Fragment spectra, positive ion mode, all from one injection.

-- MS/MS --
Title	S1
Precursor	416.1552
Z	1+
(271.097, 28%) (C16H15O4+ (loss of C2H11NO6)); (275.092, 19%) (C15H15O5+ (loss of C3H11NO5)); (289.107, 33%) (C16H17O5+ (loss of C2H9NO5)); (299.092, 22%) (C17H15O5+ (loss of CH11NO5)); (299.128, 19%); (317.102, 56%) (C17H17O6+ (loss of CH9NO4)); (317.139, 22%); (335.076, 26%) (C16H15O8+ (loss of C2H11NO2)); (335.113, 63%) (C17H19O7+ (loss of CH7NO3)); (345.097, 45%) (C18H17O7+ (loss of H9NO3))
(345.134, 25%); (353.124, 32%) (C17H21O8+ (loss of CH5NO2)); (363.070, 21%); (363.108, 79%) (C18H19O8+ (loss of 2 H2O + NH3)); (363.145, 27%); (381.080, 30%); (381.119, 100%) (C18H21O9+ (loss of H2O + NH3)); (399.131, 43%)
Result: C18H26NO10+; most likely C18H22O10 as [M+NH4]+. No structure assigned. Retention 2.4 min.

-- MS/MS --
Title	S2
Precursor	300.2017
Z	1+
(89.060, 100%) (C4H9O2+); (133.086, 60%); (177.112, 17%); (195.123, 4%); (239.149, 4%); (283.175, 50%) (C12H27O7+ (loss of NH3))
Result: Hexaethylene glycol, OCCOCCOCCOCCOCCOCCO; C12H26O7, [M+NH4]+. No standard was run. Class: Organooxygen compounds. Retention 2.4 min.
Candidates for C12H26O7 [M+NH4]+, with the chance of each: 0.95 Hexaethylene glycol, OCCOCCOCCOCCOCCOCCO | 0.05 none of these

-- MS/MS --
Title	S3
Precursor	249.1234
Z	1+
(188.094, 2%); (189.103, 2%); (203.118, 5%) (C12H15N2O+ (loss of CH2O2)); (216.090, 4%); (231.080, 1%); (231.113, 53%) (C13H15N2O2+ (loss of H2O)); (249.124, 100%) (C13H17N2O3+ (precursor))
Result: The ion is C13H17N2O3+. Retention 2.5 min.

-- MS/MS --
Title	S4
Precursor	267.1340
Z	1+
(99.044, 4%) (C5H7O2+ (loss of C8H12N2O2)); (124.076, 4%) (C7H10NO+ (loss of C6H9NO3)); (151.062, 3%); (166.086, 3%) (C9H12NO2+ (loss of C4H7NO2)); (203.121, 3%); (204.102, 5%) (C12H14NO2+ (loss of CH5NO2)); (207.078, 4%); (207.115, 4%); (221.129, 7%) (C12H17N2O2+ (loss of CH2O2)); (222.113, 6%) (C12H16NO3+ (loss of CH3NO))
(231.115, 7%); (232.097, 4%) (C13H14NO3+ (loss of H2O + NH3)); (235.108, 11%) (C12H15N2O3+ (loss of CH4O)); (249.087, 7%); (249.124, 36%) (C13H17N2O3+ (loss of H2O)); (249.162, 4%); (250.107, 15%) (C13H16NO4+ (loss of NH3)); (267.135, 100%) (C13H19N2O4+ (precursor))
Result: C13H19N2O4+; most likely C13H18N2O4 as [M+H]+. No structure assigned. Retention 2.5 min.

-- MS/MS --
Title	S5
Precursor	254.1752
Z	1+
(87.044, 3%) (C4H7O2+ (loss of C10H17NO)); (103.039, 2%) (C4H7O3+ (loss of C10H17N)); (117.055, 4%) (C5H9O3+ (loss of C9H15N)); (126.091, 4%) (C7H12NO+ (loss of C7H12O2)); (138.092, 2%) (C8H12NO+ (loss of C6H12O2)); (194.081, 2%); (194.117, 2%) (C11H16NO2+ (loss of C3H8O)); (207.138, 2%) (C13H19O2+ (loss of CH5NO)); (208.097, 4%); (208.133, 3%) (C12H18NO2+ (loss of C2H6O))
(218.117, 2%); (218.154, 2%) (C14H20NO+ (loss of 2 H2O)); (222.076, 2%); (236.092, 8%); (236.128, 5%); (236.165, 22%) (C14H22NO2+ (loss of H2O)); (237.123, 5%); (254.175, 100%) (C14H24NO3+ (precursor))
Result: The ion is C14H24NO3+. Another ion of the same compound would help confirm this. Retention 2.5 min.

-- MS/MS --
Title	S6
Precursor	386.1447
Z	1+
(215.107, 19%) (C14H15O2+ (loss of C3H9NO7)); (231.102, 18%) (C14H15O3+ (loss of C3H9NO6)); (243.101, 19%) (C15H15O3+ (loss of C2H9NO6)); (259.097, 32%) (C15H15O4+ (loss of C2H9NO5)); (287.092, 35%) (C16H15O5+ (loss of CH9NO4)); (287.128, 24%); (305.103, 57%) (C16H17O6+ (loss of CH7NO3)); (305.139, 18%); (306.170, 18%); (315.086, 23%) (C17H15O6+ (loss of H9NO3))
(315.123, 26%); (323.114, 40%) (C16H19O7+ (loss of CH5NO2)); (333.098, 62%) (C17H17O7+ (loss of 2 H2O + NH3)); (333.134, 37%); (351.109, 100%) (C17H19O8+ (loss of H2O + NH3)); (351.145, 26%); (368.133, 19%); (369.119, 71%) (C17H21O9+ (loss of NH3))
Result: The ion is C17H24NO9+. Retention 2.5 min.

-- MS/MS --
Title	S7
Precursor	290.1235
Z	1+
(84.045, 3%); (96.044, 5%) (C5H6NO+ (loss of C7H14O6)); (98.060, 5%) (C5H8NO+ (loss of C7H12O6)); (126.022, 3%); (126.055, 16%) (C6H8NO2+ (loss of C6H12O5)); (137.060, 4%); (138.055, 100%) (C7H8NO2+ (loss of C5H12O5)); (144.066, 18%) (C6H10NO3+ (loss of C6H10O4)); (165.055, 3%); (168.066, 15%) (C8H10NO3+ (loss of C4H10O4))
(186.076, 12%) (C8H12NO4+ (loss of C4H8O3)); (209.081, 5%) (C11H13O4+ (loss of CH7NO3)); (227.092, 3%); (237.077, 4%) (C12H13O5+ (loss of 2 H2O + NH3)); (237.112, 4%); (255.087, 7%) (C12H15O6+ (loss of H2O + NH3)); (255.123, 5%); (273.096, 4%)
Result: The ion is C12H20NO7+. Class: Organooxygen compounds. Retention 2.6 min.

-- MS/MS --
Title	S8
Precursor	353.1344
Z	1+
(124.076, 15%) (C7H10NO+); (138.055, 20%) (C7H8NO2+); (164.070, 12%) (C9H10NO2+ (loss of C7H11NO5)); (219.115, 17%); (289.116, 20%) (C12H19NO7+•); (290.103, 14%) (C15H16NO5+ (loss of CH5NO2)); (291.134, 13%) (C15H19N2O4+ (loss of CH2O3)); (293.114, 18%) (C14H17N2O5+ (loss of C2H4O2)); (307.128, 24%) (C15H19N2O5+ (loss of CH2O2)); (317.111, 28%)
(318.098, 19%) (C16H16NO6+ (loss of H2O + NH3)); (321.107, 12%); (321.145, 16%); (335.123, 92%) (C16H19N2O6+ (loss of H2O)); (335.161, 33%); (336.110, 26%); (336.149, 23%); (353.133, 100%) (C16H21N2O7+ (precursor))
Result: The ion is C16H21N2O7+. Retention 2.6 min.

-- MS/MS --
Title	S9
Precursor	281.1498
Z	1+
(124.076, 2%) (C7H10NO+ (loss of C7H11NO3)); (147.092, 19%) (C9H11N2+ (loss of C5H10O4)); (162.091, 1%) (C10H12NO+ (loss of C4H9NO3)); (163.087, 2%) (C9H11N2O+ (loss of C5H10O3)); (192.102, 1%) (C11H14NO2+ (loss of C3H7NO2)); (218.118, 2%) (C13H16NO2+ (loss of CH5NO2)); (219.115, 2%); (235.111, 2%); (235.145, 2%) (C13H19N2O2+ (loss of CH2O2)); (245.130, 2%)
(246.113, 2%) (C14H16NO3+ (loss of H2O + NH3)); (249.093, 3%); (249.124, 4%) (C13H17N2O3+ (loss of CH4O)); (263.103, 8%); (263.139, 15%) (C14H19N2O3+ (loss of H2O)); (264.088, 2%); (264.123, 5%) (C14H18NO4+ (loss of NH3)); (281.150, 100%) (C14H21N2O4+ (precursor))
Result: The ion is C14H21N2O4+. Retention 2.7 min.

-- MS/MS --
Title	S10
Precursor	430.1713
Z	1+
(243.102, 23%); (259.097, 23%); (285.112, 35%) (C17H17O4+ (loss of C2H11NO6)); (303.086, 32%) (C16H15O6+ (loss of C3H13NO4)); (303.122, 24%) (C17H19O5+ (loss of C2H9NO5)); (313.107, 37%) (C18H17O5+ (loss of CH11NO5)); (331.081, 34%) (C17H15O7+ (loss of C2H13NO3)); (331.118, 64%) (C18H19O6+ (loss of CH9NO4)); (349.092, 60%) (C17H17O8+ (loss of C2H11NO2)); (349.129, 56%) (C18H21O7+ (loss of CH7NO3))
(359.112, 49%) (C19H19O7+ (loss of H9NO3)); (367.103, 43%) (C17H19O9+ (loss of C2H9NO)); (377.085, 42%); (377.123, 100%) (C19H21O8+ (loss of 2 H2O + NH3)); (395.096, 67%); (395.135, 94%) (C19H23O9+ (loss of H2O + NH3)); (413.108, 37%); (413.158, 30%)
Result: C19H28NO10+; most likely C19H24O10 as [M+NH4]+. No structure assigned. Retention 2.7 min.

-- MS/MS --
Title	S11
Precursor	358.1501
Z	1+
(87.044, 100%) (C4H7O2+); (89.060, 15%) (C4H9O2+); (99.044, 15%) (C5H7O2+); (131.070, 23%) (C6H11O3+); (217.086, 17%) (C13H13O3+ (loss of C3H11NO5)); (219.123, 24%) (C10H19O5+ (loss of C6H5NO3)); (231.102, 25%) (C14H15O3+ (loss of C2H9NO5)); (259.097, 30%) (C15H15O4+ (loss of CH9NO4)); (277.107, 41%) (C15H17O5+ (loss of CH7NO3)); (287.092, 19%) (C16H15O5+ (loss of H9NO3))
(295.119, 27%) (C15H19O6+ (loss of CH5NO2)); (305.102, 58%) (C16H17O6+ (loss of 2 H2O + NH3)); (305.139, 19%); (322.092, 18%); (323.076, 19%); (323.113, 89%) (C16H19O7+ (loss of H2O + NH3)); (323.150, 15%); (341.125, 60%) (C16H21O8+ (loss of NH3))
Result: The ion is C16H24NO8+. Retention 2.8 min.

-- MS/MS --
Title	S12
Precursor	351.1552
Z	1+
(124.076, 3%) (C7H10NO+); (164.071, 3%) (C9H10NO2+ (loss of C8H13NO4)); (273.123, 5%) (C15H17N2O3+ (loss of C2H6O3)); (287.099, 2%); (287.137, 4%) (C13H21NO6+•); (289.154, 4%) (C16H21N2O3+ (loss of CH2O3)); (291.134, 5%) (C15H19N2O4+ (loss of C2H4O2)); (301.119, 11%) (C16H17N2O4+ (loss of CH6O2)); (305.111, 4%); (305.149, 5%) (C16H21N2O4+ (loss of CH2O2))
(307.167, 3%) (C16H23N2O4+ (loss of CO2)); (315.133, 6%); (316.120, 3%); (319.129, 32%) (C16H19N2O5+ (loss of CH4O)); (333.107, 9%); (333.144, 29%) (C17H21N2O5+ (loss of H2O)); (334.133, 10%); (351.156, 100%) (C17H23N2O6+ (precursor))
Result: Best ion formula, uncertain: C17H23N2O6+. Retention 2.8 min.

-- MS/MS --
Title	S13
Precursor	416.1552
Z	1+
(97.029, 19%) (C5H5O2+); (243.102, 21%) (C15H15O3+ (loss of C3H11NO7)); (271.097, 26%) (C16H15O4+ (loss of C2H11NO6)); (273.112, 18%) (C16H17O4+ (loss of C2H9NO6)); (275.092, 18%) (C15H15O5+ (loss of C3H11NO5)); (289.107, 34%) (C16H17O5+ (loss of C2H9NO5)); (299.091, 22%) (C17H15O5+ (loss of CH11NO5)); (317.102, 52%) (C17H17O6+ (loss of CH9NO4)); (317.139, 31%); (335.113, 62%) (C17H19O7+ (loss of CH7NO3))
(345.097, 33%) (C18H17O7+ (loss of H9NO3)); (345.134, 30%); (353.124, 31%) (C17H21O8+ (loss of CH5NO2)); (363.108, 77%) (C18H19O8+ (loss of 2 H2O + NH3)); (363.145, 33%); (381.119, 100%) (C18H21O9+ (loss of H2O + NH3)); (381.156, 21%); (399.129, 37%) (C18H23O10+ (loss of NH3))
Result: C18H26NO10+; most likely C18H22O10 as [M+NH4]+. No structure assigned. Retention 2.8 min.

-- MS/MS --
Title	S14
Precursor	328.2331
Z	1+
(89.060, 84%) (C4H9O2+); (103.039, 4%) (C4H7O3+); (133.086, 64%); (177.112, 21%) (C8H17O4+ (loss of C6H17NO3)); (195.123, 5%) (C8H19O5+ (loss of C6H15NO2)); (219.101, 3%); (239.149, 5%) (C10H23O6+ (loss of C4H11NO)); (247.096, 5%); (265.109, 3%); (275.092, 4%)
(275.128, 3%); (283.175, 100%) (C12H27O7+ (loss of C2H7N)); (292.119, 3%); (293.104, 9%); (293.140, 3%); (310.092, 4%); (310.131, 6%); (311.118, 9%)
Result: C14H34NO7+; most likely C14H30O7 as [M+NH4]+. No structure assigned. Class: Organooxygen compounds. Retention 2.8 min.

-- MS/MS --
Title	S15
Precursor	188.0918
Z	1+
(82.029, 5%) (C4H4NO+ (loss of C4H10O3)); (86.060, 17%) (C4H8NO+ (loss of C4H6O3)); (96.044, 15%) (C5H6NO+ (loss of C3H8O3)); (98.060, 2%); (114.055, 40%) (C5H8NO2+ (loss of C3H6O2)); (128.071, 100%) (C6H10NO2+ (loss of C2H4O2)); (129.055, 4%); (142.050, 3%); (146.081, 84%) (C6H12NO3+ (loss of C2H2O)); (156.066, 42%) (C7H10NO3+ (loss of CH4O))
(188.092, 11%) (C8H14NO4+ (precursor))
Result: C8H14NO4+; most likely C8H13NO4 as [M+H]+. No structure assigned. Retention 2.8 min.
Candidates for C8H13NO4 [M+H]+, with the chance of each: 0.09 methyl (2S,4R)-1-acetyl-4-hydroxypyrrolidine-2-carboxylate, COC(=O)C1CC(O)CN1C(C)=O | 0.06 methyl (Z)-2-acetamido-4-methoxybut-2-enoate, COCC=C(NC(C)=O)C(=O)OC | 0.85 none of these

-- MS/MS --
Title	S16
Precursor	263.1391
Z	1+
(87.044, 2%) (C4H7O2+ (loss of C10H12N2O)); (116.071, 3%) (C5H10NO2+ (loss of C9H9NO)); (120.081, 3%) (C8H10N+ (loss of C6H9NO3)); (201.139, 2%) (C13H17N2+ (loss of CH2O3)); (203.083, 2%); (203.119, 2%) (C12H15N2O+ (loss of C2H4O2)); (217.098, 2%) (C12H13N2O2+ (loss of C2H6O)); (217.134, 6%) (C13H17N2O+ (loss of CH2O2)); (218.117, 2%) (C13H16NO2+ (loss of CH3NO)); (219.149, 2%) (C13H19N2O+ (loss of CO2))
(231.078, 3%); (231.113, 5%) (C13H15N2O2+ (loss of CH4O)); (245.056, 5%); (245.092, 6%); (245.129, 36%) (C14H17N2O2+ (loss of H2O)); (245.164, 2%); (246.112, 2%) (C14H16NO3+ (loss of NH3)); (263.140, 100%) (C14H19N2O3+ (precursor))
Result: Best ion formula, uncertain: C14H19N2O3+. Retention 2.8 min.

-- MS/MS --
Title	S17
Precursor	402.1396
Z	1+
(257.118, 26%) (C16H17O3+ (loss of CH7NO7)); (275.092, 34%) (C15H15O5+ (loss of C2H9NO5)); (275.128, 23%) (C16H19O4+ (loss of CH5NO6)); (285.113, 31%); (293.103, 29%) (C15H17O6+ (loss of C2H7NO4)); (303.087, 48%) (C16H15O6+ (loss of CH9NO4)); (303.123, 52%); (321.098, 74%) (C16H17O7+ (loss of CH7NO3)); (321.134, 44%); (331.082, 28%) (C17H15O7+ (loss of H9NO3))
(331.119, 47%); (339.109, 44%) (C16H19O8+ (loss of CH5NO2)); (349.092, 71%) (C17H17O8+ (loss of 2 H2O + NH3)); (349.130, 80%); (367.103, 100%) (C17H19O9+ (loss of H2O + NH3)); (367.141, 73%); (385.107, 47%); (385.153, 22%)
Result: C17H24NO10+; most likely C17H20O10 as [M+NH4]+. No structure assigned. Retention 2.8 min.

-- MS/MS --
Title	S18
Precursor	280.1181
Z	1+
(147.092, 14%); (148.096, 10%); (165.102, 7%); (174.091, 5%) (C11H12NO+ (loss of C3H6O4)); (188.071, 7%) (C11H10NO2+ (loss of C3H8O3)); (189.078, 6%); (202.086, 9%) (C12H12NO2+ (loss of C2H6O3)); (216.066, 6%) (C12H10NO3+ (loss of C2H8O2)); (216.102, 6%) (C13H14NO2+ (loss of CH2O2 + H2O)); (220.097, 6%) (C12H14NO3+ (loss of C2H4O2))
(234.112, 10%) (C13H16NO3+ (loss of CH2O2)); (244.096, 6%) (C14H14NO3+ (loss of 2 H2O)); (248.092, 87%) (C13H14NO4+ (loss of CH4O)); (262.072, 7%); (262.108, 32%) (C14H16NO4+ (loss of H2O)); (262.145, 10%); (262.181, 9%); (280.118, 100%) (C14H18NO5+ (precursor))
Result: The ion is C14H18NO5+. Retention 2.9 min.

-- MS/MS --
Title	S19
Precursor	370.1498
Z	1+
(83.049, 42%) (C5H7O+); (85.029, 45%) (C4H5O2+); (99.044, 81%) (C5H7O2+); (111.044, 71%) (C6H7O2+); (125.060, 27%) (C7H9O2+); (129.055, 41%) (C6H9O3+); (143.070, 28%) (C7H11O3+); (271.097, 27%) (C16H15O4+ (loss of CH9NO4)); (289.108, 43%) (C16H17O5+ (loss of CH7NO3)); (307.121, 33%)
(317.103, 54%) (C17H17O6+ (loss of 2 H2O + NH3)); (317.139, 37%); (335.115, 99%); (335.151, 32%); (352.103, 33%); (352.140, 44%) (C17H22NO7+ (loss of H2O)); (353.125, 100%) (C17H21O8+ (loss of NH3)); (370.154, 46%) (C17H24NO8+ (precursor))
Result: The ion is C17H24NO8+. Retention 2.9 min.

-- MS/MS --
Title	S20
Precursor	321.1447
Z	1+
(88.076, 2%) (C4H10NO+); (99.044, 4%) (C5H7O2+); (111.044, 3%) (C6H7O2+); (243.113, 4%) (C14H15N2O2+ (loss of C2H6O3)); (245.129, 4%) (C14H17N2O2+ (loss of C2H4O3)); (259.144, 4%) (C15H19N2O2+ (loss of CH2O3)); (261.124, 13%) (C14H17N2O3+ (loss of C2H4O2)); (271.108, 8%) (C15H15N2O3+ (loss of CH6O2)); (275.101, 2%); (275.138, 5%)
(277.155, 4%) (C15H21N2O3+ (loss of CO2)); (285.121, 3%); (289.083, 2%); (289.118, 15%) (C15H17N2O4+ (loss of CH4O)); (303.097, 5%); (303.134, 25%) (C16H19N2O4+ (loss of H2O)); (304.121, 3%); (321.145, 100%) (C16H21N2O5+ (precursor))
Result: The ion is C16H21N2O5+. Retention 3.0 min.

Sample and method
Source given for the study: Ocean Environmental Samples
MS platform: Q Exactive
Study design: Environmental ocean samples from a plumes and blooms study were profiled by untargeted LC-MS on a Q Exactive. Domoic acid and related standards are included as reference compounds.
This injection: method: Q Exactive LC-MS
Study: 220420 PlumesBlooms EnvMetabOrbi
